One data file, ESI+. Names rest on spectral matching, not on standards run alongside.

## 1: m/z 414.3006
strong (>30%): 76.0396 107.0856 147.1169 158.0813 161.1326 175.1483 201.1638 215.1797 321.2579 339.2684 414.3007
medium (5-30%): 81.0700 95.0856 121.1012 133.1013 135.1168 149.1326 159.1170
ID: Composition C26H40NO3+; not identified further. Class: Steroids and steroid derivatives. (p = 1.00). RT = 5.1 min.
Annotated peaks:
414.3007 C26H40NO3+ precursor
339.2684 C24H35O+ loss of C2H5NO2
321.2579 C24H33+ loss of C2H7NO3
215.1797 C16H23+
201.1638 C15H21+
175.1483 C13H19+
161.1326 C12H17+
159.1170 C12H15+
158.0813 C7H12NO3+
149.1326 C11H17+
147.1169 C11H15+
135.1168 C10H15+
133.1013 C10H13+
121.1012 C9H13+
107.0856 C8H11+
95.0856 C7H11+
81.0700 C6H9+
76.0396 C2H6NO2+

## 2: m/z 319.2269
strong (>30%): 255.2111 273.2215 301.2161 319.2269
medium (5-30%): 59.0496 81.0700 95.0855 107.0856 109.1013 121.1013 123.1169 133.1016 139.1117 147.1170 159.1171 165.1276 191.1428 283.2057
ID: Ion C20H31O3+, likely [M+H]+ of C20H30O3; structure open. Class: Prenol lipids. (p = 0.94). RT = 4.9 min.
Annotated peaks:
319.2269 C20H31O3+ precursor
301.2161 C20H29O2+ loss of H2O
283.2057 C20H27O+ loss of 2 H2O
273.2215 C19H29O+ loss of CH2O2
255.2111 C19H27+ loss of CH2O2 + H2O
191.1428 C13H19O+
165.1276 C11H17O+
159.1171 C12H15+
147.1170 C11H15+
139.1117 C9H15O+
133.1016 C10H13+
123.1169 C9H15+
121.1013 C9H13+
109.1013 C8H13+
107.0856 C8H11+
95.0855 C7H11+
81.0700 C6H9+
59.0496 C3H7O+
Chance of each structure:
0.23 Isosteviol, CC12CCC3C(CCC4C(C)(C(=O)O)CCCC34C)(CC1=O)C2 as [M+H]+
0.12 Steviol, C=C1CC23CCC4C(C)(C(=O)O)CCCC4(C)C2CCC1(O)C3 as [M+H]+
0.08 C=C1CCC2C(C)(C(=O)O)CCCC2(C)C1CCC(=CCO)CO as [M+H-H2O]+
0.57 not listed

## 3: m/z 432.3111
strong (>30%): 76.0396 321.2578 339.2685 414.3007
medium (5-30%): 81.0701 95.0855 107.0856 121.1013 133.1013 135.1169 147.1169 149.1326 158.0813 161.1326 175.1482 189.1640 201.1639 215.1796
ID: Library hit: Glycoursodeoxycholic acid; C26H43NO5; [M+H-H2O]+; CC(CCC(=O)NCC(=O)O)C1CCC2C3C(O)CC4CC(O)CCC4(C)C3CCC12C. Belongs to Steroids and steroid derivatives. RT = 5.1 min.
Annotated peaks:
414.3007 C26H40NO3+ loss of H2O
339.2685 C24H35O+ loss of C2H7NO3
321.2578 C24H33+
215.1796 C16H23+
201.1639 C15H21+
189.1640 C14H21+
175.1482 C13H19+
161.1326 C12H17+
158.0813 C7H12NO3+ (*C(C)CCC(=O)NCC(=O)O)
149.1326 C11H17+
147.1169 C11H15+
135.1169 C10H15+
133.1013 C10H13+
121.1013 C9H13+
107.0856 C8H11+
95.0855 C7H11+
81.0701 C6H9+
76.0396 C2H6NO2+

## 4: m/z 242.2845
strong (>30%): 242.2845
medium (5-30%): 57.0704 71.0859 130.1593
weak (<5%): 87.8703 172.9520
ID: Composition C16H36N+; not identified further. Class: Organonitrogen compounds. (p = 1.00). RT = 5.1 min.
Annotated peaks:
242.2845 C16H36N+ precursor
130.1593 C8H20N+
71.0859 C5H11+
57.0704 C4H9+

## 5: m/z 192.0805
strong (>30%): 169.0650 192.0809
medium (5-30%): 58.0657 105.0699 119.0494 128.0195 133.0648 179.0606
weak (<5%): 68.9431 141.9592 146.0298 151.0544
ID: No confident match or formula. RT = 5.0 min

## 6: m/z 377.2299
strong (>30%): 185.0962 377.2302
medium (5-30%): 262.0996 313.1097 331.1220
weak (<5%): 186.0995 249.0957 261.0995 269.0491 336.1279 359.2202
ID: No annotation. RT = 4.9 min

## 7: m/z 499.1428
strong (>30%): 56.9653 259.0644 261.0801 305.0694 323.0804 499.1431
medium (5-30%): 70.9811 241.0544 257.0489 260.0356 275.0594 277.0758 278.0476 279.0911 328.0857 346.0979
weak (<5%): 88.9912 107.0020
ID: Not annotated. RT = 4.9 min

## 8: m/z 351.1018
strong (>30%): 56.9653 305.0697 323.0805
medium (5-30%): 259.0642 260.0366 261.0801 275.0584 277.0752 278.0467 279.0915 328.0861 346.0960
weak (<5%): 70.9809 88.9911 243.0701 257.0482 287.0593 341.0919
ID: Unknown. RT = 4.9 min

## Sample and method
Source: Homo sapiens
Mass spectrometer: Q Exactive
Preparation in this study: Positive mode LC-MS/MS on Q Exactive with C8, C18 or polar C18 columns.
Method: positive mode, polar C18 column, Q Exactive
Data set: HIV-Associated Neurocognitive Disorder Column Test
